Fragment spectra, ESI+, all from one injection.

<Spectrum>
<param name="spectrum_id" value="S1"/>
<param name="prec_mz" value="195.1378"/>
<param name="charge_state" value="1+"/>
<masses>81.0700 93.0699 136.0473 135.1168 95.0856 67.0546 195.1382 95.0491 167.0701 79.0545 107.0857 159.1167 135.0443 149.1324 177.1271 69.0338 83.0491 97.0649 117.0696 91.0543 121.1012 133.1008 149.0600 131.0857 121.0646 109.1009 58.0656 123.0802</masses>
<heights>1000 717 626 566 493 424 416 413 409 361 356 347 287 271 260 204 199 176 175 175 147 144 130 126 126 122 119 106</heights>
<assignment>"C6H9+" "C7H9+" "" "C10H15+" "C7H11+" "C5H7+" "precursor" "C6H7O+" "" "C6H7+" "C8H11+" "C12H15+" "" "C11H17+" "C12H17O+" "C4H5O+" "C5H7O+" "C6H9O+" "C9H9+" "C7H7+" "" "C10H13+" "" "C10H11+" "C8H9O+" "C8H13+" "" "C8H11O+"</assignment>
</Spectrum>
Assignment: Ion formula C12H19O2+; adduct and structure open. Estimated probability 1.00. tR 5.7 min.

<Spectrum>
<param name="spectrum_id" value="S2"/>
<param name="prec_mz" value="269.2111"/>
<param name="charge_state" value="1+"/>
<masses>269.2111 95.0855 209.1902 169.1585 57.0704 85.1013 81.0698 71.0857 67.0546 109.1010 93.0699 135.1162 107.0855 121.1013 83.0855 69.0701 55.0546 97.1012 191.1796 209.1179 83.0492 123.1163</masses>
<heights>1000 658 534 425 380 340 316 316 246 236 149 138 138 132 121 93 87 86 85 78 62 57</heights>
<assignment>"precursor" "C7H11+" "C14H25O+" "C11H21O+" "C4H9+" "C6H13+" "C6H9+" "C5H11+" "C5H7+" "C8H13+" "C7H9+" "C10H15+" "C8H11+" "" "C6H11+" "C5H9+" "C4H7+" "C7H13+" "C14H23+" "" "C5H7O+" "C9H15+"</assignment>
</Spectrum>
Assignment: Ion formula C16H29O3+; adduct and structure open. Estimated probability 1.00. tR 6.0 min.

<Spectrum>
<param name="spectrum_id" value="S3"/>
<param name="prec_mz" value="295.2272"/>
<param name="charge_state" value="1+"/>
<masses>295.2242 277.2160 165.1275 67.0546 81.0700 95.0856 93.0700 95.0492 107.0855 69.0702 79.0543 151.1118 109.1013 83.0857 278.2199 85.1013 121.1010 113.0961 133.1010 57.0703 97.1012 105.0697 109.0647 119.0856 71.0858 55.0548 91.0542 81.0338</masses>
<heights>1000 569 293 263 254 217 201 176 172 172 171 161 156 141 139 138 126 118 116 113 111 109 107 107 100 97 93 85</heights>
<assignment>"precursor" "C18H29O2+" "C11H17O+" "C5H7+" "C6H9+" "C7H11+" "C7H9+" "C6H7O+" "C8H11+" "C5H9+" "C6H7+" "C10H15O+" "C8H13+" "C6H11+" "" "C6H13+" "" "C7H13O+" "C10H13+" "C4H9+" "C7H13+" "C8H9+" "" "C9H11+" "C5H11+" "C4H7+" "C7H7+" "C5H5O+"</assignment>
</Spectrum>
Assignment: [M+H]+ of FA 18:3;O, C18H30O3; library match, given at the level the spectrum supports. Belongs to fatty acid. tR 6.0 min.

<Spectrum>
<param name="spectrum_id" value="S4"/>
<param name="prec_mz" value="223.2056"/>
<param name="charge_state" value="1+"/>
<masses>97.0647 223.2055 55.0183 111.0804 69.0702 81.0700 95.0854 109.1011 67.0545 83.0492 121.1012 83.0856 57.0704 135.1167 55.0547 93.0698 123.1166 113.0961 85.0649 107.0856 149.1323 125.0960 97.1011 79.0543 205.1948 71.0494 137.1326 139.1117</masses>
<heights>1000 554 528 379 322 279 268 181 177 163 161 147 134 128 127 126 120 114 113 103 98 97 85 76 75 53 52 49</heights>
<assignment>"C6H9O+" "precursor" "C3H3O+" "C7H11O+" "C5H9+" "C6H9+" "C7H11+" "C8H13+" "C5H7+" "C5H7O+" "" "C6H11+" "C4H9+" "C10H15+" "C4H7+" "C7H9+" "C9H15+" "C7H13O+" "C5H9O+" "C8H11+" "C11H17+" "C8H13O+" "C7H13+" "C6H7+" "C15H25+" "C4H7O+" "C10H17+" "C9H15O+"</assignment>
</Spectrum>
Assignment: C15H27O+; most likely C15H26O as [M+H]+. No structure assigned. Estimated probability 0.85. tR 6.1 min.

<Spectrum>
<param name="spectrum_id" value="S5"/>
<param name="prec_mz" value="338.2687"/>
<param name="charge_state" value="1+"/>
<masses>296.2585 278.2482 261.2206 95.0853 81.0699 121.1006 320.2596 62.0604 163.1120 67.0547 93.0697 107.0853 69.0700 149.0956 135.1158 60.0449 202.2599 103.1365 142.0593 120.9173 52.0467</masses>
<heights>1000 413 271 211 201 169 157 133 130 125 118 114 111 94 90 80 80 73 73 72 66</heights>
<assignment>"C18H34NO2+" "C18H32NO+" "C18H29O+" "C7H11+" "C6H9+" "" "" "C2H8NO+" "C11H15O+" "C5H7+" "C7H9+" "C8H11+" "C5H9+" "C10H13O+" "C10H15+" "C2H6NO+" "" "" "" "" ""</assignment>
</Spectrum>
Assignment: Ion formula C20H36NO3+; adduct and structure open. Estimated probability 0.99. tR 5.8 min.
Ranked candidates for C20H35NO3 [M+H]+: 2-acetamidooctadeca-9,12-dienoic acid, CCCCCC=CCC=CCCCCCCC(NC(C)=O)C(=O)O 0.25 | [(2S,3R,11E)-2-acetamidohexadeca-11,15-dien-3-yl] acetate, C=CCCC=CCCCCCCCC(OC(C)=O)C(C)NC(C)=O 0.12 | CC(=O)NCCCCCC=CCC=CCCCCCCCC(=O)O (in silico) 0.03 | not listed 0.60

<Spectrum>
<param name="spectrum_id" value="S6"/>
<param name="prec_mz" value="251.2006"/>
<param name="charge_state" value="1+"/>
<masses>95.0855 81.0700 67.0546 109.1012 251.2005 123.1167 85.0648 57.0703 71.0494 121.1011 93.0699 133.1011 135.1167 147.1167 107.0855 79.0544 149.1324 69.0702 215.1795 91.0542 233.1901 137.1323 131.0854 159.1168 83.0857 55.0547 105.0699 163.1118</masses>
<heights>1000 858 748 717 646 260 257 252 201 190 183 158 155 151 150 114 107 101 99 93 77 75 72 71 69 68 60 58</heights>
<assignment>"C7H11+" "C6H9+" "C5H7+" "C8H13+" "precursor" "C9H15+" "C5H9O+" "C4H9+" "C4H7O+" "" "C7H9+" "C10H13+" "C10H15+" "C11H15+" "C8H11+" "C6H7+" "C11H17+" "C5H9+" "C16H23+" "C7H7+" "C16H25O+" "C10H17+" "C10H11+" "" "C6H11+" "C4H7+" "C8H9+" "C11H15O+"</assignment>
</Spectrum>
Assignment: Ion formula C16H27O2+; adduct and structure open. Class: Fatty Acyls. Estimated probability 1.00. tR 6.0 min.

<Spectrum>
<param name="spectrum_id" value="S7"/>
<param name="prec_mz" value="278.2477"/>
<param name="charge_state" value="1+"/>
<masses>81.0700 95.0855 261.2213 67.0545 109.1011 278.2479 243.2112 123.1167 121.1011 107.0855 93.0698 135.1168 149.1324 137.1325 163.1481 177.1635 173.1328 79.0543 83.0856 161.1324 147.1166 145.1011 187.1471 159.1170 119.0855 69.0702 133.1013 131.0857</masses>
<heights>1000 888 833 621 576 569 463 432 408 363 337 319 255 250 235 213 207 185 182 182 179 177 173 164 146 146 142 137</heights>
<assignment>"C6H9+" "C7H11+" "C18H29O+" "C5H7+" "C8H13+" "precursor" "C18H27+" "C9H15+" "" "C8H11+" "C7H9+" "C10H15+" "C11H17+" "C10H17+" "C12H19+" "C13H21+" "" "C6H7+" "C6H11+" "C12H17+" "C11H15+" "C11H13+" "" "" "C9H11+" "C5H9+" "C10H13+" "C10H11+"</assignment>
</Spectrum>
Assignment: Ion formula C18H32NO+; adduct and structure open. Estimated probability 0.96. tR 5.8 min.

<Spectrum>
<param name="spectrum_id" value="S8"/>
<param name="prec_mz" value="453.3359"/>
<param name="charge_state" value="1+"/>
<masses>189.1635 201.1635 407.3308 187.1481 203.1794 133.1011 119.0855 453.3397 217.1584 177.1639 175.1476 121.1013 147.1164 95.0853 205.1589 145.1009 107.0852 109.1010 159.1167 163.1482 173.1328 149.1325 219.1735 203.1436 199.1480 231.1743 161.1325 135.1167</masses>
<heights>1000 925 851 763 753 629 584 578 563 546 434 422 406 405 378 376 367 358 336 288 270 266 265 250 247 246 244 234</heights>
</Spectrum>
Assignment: Not annotated. tR 5.7 min.

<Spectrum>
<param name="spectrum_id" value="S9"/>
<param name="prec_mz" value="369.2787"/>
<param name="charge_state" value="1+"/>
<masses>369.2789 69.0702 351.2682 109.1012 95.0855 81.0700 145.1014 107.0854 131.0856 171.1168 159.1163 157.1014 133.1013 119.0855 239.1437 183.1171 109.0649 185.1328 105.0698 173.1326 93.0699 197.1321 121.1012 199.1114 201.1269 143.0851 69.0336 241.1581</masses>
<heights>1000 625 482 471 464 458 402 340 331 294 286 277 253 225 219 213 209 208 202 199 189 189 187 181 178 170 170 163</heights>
<assignment>"precursor" "C5H9+" "C25H35O+" "C8H13+" "C7H11+" "C6H9+" "C11H13+" "C8H11+" "C10H11+" "C13H15+" "C12H15+" "C12H13+" "C10H13+" "C9H11+" "C17H19O+" "C14H15+" "C7H9O+" "C14H17+" "C8H9+" "C13H17+" "C7H9+" "C15H17+" "" "C14H15O+" "C14H17O+" "C11H11+" "C4H5O+" "C17H21O+"</assignment>
</Spectrum>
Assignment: Ion formula C25H37O2+; adduct and structure open. Estimated probability 1.00. tR 6.1 min.

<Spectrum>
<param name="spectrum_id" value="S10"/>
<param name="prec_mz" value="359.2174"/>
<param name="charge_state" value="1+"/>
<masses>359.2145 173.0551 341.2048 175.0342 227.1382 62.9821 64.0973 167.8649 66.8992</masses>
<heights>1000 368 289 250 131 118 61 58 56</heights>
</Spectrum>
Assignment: No annotation. tR 5.7 min.

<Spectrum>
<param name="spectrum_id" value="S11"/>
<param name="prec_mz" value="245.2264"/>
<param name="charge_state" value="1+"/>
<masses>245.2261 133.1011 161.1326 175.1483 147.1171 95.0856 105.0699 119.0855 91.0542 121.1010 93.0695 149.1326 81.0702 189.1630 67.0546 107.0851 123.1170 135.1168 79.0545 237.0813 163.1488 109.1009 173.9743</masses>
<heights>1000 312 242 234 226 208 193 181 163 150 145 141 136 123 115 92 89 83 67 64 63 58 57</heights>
<assignment>"precursor" "C10H13+" "C12H17+" "C13H19+" "C11H15+" "C7H11+" "C8H9+" "C9H11+" "C7H7+" "" "C7H9+" "C11H17+" "C6H9+" "C14H21+" "C5H7+" "C8H11+" "C9H15+" "C10H15+" "C6H7+" "" "C12H19+" "C8H13+" ""</assignment>
</Spectrum>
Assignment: Ion formula C18H29+; adduct and structure open. Estimated probability 1.00. tR 6.0 min.

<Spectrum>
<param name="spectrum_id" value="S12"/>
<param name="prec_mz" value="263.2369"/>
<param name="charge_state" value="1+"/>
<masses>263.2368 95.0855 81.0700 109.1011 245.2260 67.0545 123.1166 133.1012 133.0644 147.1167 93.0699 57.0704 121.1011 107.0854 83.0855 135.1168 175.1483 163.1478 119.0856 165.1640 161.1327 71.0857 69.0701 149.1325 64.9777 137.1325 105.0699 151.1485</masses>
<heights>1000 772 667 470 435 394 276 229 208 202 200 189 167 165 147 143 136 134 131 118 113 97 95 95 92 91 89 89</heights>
<assignment>"precursor" "C7H11+" "C6H9+" "C8H13+" "C18H29+" "C5H7+" "C9H15+" "C10H13+" "" "C11H15+" "C7H9+" "C4H9+" "" "C8H11+" "C6H11+" "C10H15+" "C13H19+" "C12H19+" "C9H11+" "C12H21+" "C12H17+" "C5H11+" "C5H9+" "C11H17+" "" "C10H17+" "C8H9+" "C11H19+"</assignment>
</Spectrum>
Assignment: Ion formula C18H31O+; adduct and structure open. Class: Fatty Acyls. Estimated probability 1.00. tR 6.0 min.

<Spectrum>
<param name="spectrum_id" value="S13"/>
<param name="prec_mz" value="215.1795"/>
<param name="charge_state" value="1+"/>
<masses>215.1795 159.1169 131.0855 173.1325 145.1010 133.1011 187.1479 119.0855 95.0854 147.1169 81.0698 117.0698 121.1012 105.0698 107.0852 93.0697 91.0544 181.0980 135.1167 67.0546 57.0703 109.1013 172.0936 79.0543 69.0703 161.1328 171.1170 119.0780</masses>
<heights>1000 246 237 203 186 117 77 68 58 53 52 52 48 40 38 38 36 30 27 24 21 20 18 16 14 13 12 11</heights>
<assignment>"precursor" "C12H15+" "C10H11+" "C13H17+" "C11H13+" "C10H13+" "C14H19+" "C9H11+" "C7H11+" "C11H15+" "C6H9+" "C9H9+" "" "C8H9+" "C8H11+" "C7H9+" "C7H7+" "" "C10H15+" "C5H7+" "C4H9+" "C8H13+" "" "C6H7+" "C5H9+" "C12H17+" "C13H15+" ""</assignment>
</Spectrum>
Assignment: Ion formula C16H23+; adduct and structure open. Estimated probability 1.00. tR 6.1 min.

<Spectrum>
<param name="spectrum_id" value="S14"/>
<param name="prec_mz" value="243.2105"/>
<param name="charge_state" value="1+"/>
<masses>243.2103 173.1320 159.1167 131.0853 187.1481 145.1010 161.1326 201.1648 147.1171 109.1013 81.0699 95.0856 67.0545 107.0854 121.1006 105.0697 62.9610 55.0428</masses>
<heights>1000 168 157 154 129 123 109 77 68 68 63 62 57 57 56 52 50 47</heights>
<assignment>"precursor" "C13H17+" "C12H15+" "C10H11+" "C14H19+" "C11H13+" "C12H17+" "" "C11H15+" "C8H13+" "C6H9+" "C7H11+" "C5H7+" "C8H11+" "" "C8H9+" "" ""</assignment>
</Spectrum>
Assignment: Ion formula C18H27+; adduct and structure open. Possibly formed in the source. Estimated probability 1.00. tR 5.8 min.

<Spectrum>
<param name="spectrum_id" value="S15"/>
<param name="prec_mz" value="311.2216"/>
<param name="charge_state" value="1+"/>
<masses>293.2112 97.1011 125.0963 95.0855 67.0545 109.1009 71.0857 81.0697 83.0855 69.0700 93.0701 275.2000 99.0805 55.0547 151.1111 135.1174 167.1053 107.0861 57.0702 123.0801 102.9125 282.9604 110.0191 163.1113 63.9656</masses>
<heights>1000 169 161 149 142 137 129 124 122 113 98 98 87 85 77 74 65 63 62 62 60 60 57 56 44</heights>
<assignment>"C18H29O3+" "C7H13+" "C8H13O+" "C7H11+" "C5H7+" "C8H13+" "C5H11+" "C6H9+" "C6H11+" "C5H9+" "C7H9+" "C18H27O2+" "C6H11O+" "C4H7+" "C10H15O+" "C10H15+" "" "C8H11+" "C4H9+" "C8H11O+" "" "" "" "C11H15O+" ""</assignment>
</Spectrum>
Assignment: Ion formula C18H31O4+; adduct and structure open. Estimated probability 1.00. tR 5.9 min.

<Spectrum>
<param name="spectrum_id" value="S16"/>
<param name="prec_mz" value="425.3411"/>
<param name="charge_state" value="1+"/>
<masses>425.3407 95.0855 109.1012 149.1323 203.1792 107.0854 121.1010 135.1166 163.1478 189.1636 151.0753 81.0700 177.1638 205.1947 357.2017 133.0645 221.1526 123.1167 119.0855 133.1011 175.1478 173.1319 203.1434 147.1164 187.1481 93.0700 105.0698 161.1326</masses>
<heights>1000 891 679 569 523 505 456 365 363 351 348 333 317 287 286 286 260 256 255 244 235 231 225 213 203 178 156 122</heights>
<assignment>"precursor" "C7H11+" "C8H13+" "C11H17+" "C15H23+" "C8H11+" "" "C10H15+" "C12H19+" "C14H21+" "C9H11O2+" "C6H9+" "C13H21+" "C15H25+" "" "C9H9O+" "" "C9H15+" "C9H11+" "C10H13+" "C13H19+" "C13H17+" "C14H19O+" "C11H15+" "C14H19+" "C7H9+" "C8H9+" "C12H17+"</assignment>
</Spectrum>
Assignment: Ion formula C29H45O2+; adduct and structure open. Estimated probability 1.00. tR 5.7 min.

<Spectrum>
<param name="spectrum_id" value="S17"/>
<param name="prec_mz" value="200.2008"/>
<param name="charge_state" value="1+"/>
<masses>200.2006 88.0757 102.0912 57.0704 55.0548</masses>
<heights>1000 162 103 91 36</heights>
<assignment>"precursor" "C4H10NO+" "C5H12NO+" "C4H9+" "C4H7+"</assignment>
</Spectrum>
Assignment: C12H26NO+; most likely C12H25NO as [M+H]+. No structure assigned. Estimated probability 0.97. tR 6.1 min.
Ranked candidates for C12H25NO [M+H]+: Dodecanamide, CCCCCCCCCCCC(N)=O 0.39 | not listed 0.61

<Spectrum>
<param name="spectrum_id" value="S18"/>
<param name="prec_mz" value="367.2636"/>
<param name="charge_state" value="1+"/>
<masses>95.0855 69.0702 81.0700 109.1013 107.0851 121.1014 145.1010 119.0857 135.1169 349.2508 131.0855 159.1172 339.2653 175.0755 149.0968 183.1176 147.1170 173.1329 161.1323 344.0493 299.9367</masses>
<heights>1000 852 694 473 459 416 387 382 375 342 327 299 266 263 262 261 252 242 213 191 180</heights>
<assignment>"C7H11+" "C5H9+" "C6H9+" "C8H13+" "C8H11+" "" "C11H13+" "C9H11+" "C10H15+" "" "C10H11+" "C12H15+" "" "C11H11O2+" "C10H13O+" "C14H15+" "C11H15+" "C13H17+" "C12H17+" "" ""</assignment>
</Spectrum>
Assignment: Best ion formula, uncertain: C25H35O2+. Class: Prenol lipids. Estimated probability 0.71. tR 5.9 min.

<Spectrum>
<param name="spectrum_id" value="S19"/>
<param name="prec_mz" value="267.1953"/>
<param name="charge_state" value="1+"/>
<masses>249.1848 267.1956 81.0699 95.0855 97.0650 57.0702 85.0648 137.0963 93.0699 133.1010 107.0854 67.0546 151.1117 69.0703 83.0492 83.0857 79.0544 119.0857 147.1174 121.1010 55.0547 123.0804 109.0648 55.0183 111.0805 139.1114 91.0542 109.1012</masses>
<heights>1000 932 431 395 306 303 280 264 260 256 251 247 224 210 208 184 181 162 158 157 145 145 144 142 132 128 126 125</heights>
<assignment>"C16H25O2+" "precursor" "C6H9+" "C7H11+" "C6H9O+" "C4H9+" "" "C9H13O+" "C7H9+" "C10H13+" "C8H11+" "C5H7+" "C10H15O+" "C5H9+" "C5H7O+" "C6H11+" "C6H7+" "C9H11+" "C11H15+" "" "C4H7+" "C8H11O+" "C7H9O+" "C3H3O+" "C7H11O+" "" "C7H7+" "C8H13+"</assignment>
</Spectrum>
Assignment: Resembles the [M+H-2H2O]+ spectrum of FA 18:2;O3 (m/z 293.2111); the precursor differs by -C2H2. That gives C16H27O3+. The link is tentative. tR 5.8 min.

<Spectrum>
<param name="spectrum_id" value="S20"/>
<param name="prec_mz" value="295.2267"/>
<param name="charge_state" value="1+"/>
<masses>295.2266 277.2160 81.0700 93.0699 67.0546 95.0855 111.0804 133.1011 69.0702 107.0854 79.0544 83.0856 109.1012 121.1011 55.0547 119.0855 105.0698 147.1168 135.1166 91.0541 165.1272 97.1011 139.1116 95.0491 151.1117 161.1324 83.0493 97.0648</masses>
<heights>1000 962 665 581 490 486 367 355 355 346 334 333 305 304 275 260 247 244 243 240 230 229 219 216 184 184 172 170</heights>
<assignment>"precursor" "C18H29O2+" "C6H9+" "C7H9+" "C5H7+" "C7H11+" "C7H11O+" "C10H13+" "C5H9+" "C8H11+" "C6H7+" "C6H11+" "C8H13+" "" "C4H7+" "C9H11+" "C8H9+" "C11H15+" "C10H15+" "C7H7+" "C11H17O+" "C7H13+" "C9H15O+" "C6H7O+" "C10H15O+" "C12H17+" "C5H7O+" "C6H9O+"</assignment>
</Spectrum>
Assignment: Ion formula C18H31O3+; adduct and structure open. Estimated probability 1.00. tR 5.6 min.

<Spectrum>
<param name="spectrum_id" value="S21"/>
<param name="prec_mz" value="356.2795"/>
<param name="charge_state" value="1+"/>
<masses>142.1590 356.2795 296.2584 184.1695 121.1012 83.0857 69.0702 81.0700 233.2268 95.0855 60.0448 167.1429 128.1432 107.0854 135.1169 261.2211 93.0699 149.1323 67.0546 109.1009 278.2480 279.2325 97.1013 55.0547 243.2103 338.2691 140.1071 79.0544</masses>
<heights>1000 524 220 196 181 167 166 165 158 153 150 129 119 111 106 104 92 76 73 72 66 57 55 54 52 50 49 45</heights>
<assignment>"C9H20N+" "precursor" "C18H34NO2+" "C11H22NO+" "" "C6H11+" "C5H9+" "C6H9+" "C17H29+" "C7H11+" "C2H6NO+" "C11H19O+" "C8H18N+" "C8H11+" "C10H15+" "C18H29O+" "C7H9+" "C11H17+" "C5H7+" "C8H13+" "C18H32NO+" "C18H31O2+" "C7H13+" "C4H7+" "C18H27+" "C20H36NO3+" "C8H14NO+" "C6H7+"</assignment>
</Spectrum>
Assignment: C20H38NO4+; most likely C20H37NO4 as [M+H]+. No structure assigned. Estimated probability 0.76. tR 6.0 min.

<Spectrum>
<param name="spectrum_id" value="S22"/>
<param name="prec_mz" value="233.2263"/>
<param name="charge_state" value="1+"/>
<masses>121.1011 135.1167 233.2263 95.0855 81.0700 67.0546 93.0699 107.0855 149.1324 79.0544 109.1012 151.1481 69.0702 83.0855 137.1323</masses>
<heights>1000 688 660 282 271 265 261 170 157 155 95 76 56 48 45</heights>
<assignment>"" "C10H15+" "precursor" "C7H11+" "C6H9+" "C5H7+" "C7H9+" "C8H11+" "C11H17+" "C6H7+" "C8H13+" "C11H19+" "C5H9+" "C6H11+" "C10H17+"</assignment>
</Spectrum>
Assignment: Ion formula C17H29+; adduct and structure open. Estimated probability 1.00. tR 5.8 min.

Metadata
Source given for the study: environmental samples
Instrument: Q Exactive
Method: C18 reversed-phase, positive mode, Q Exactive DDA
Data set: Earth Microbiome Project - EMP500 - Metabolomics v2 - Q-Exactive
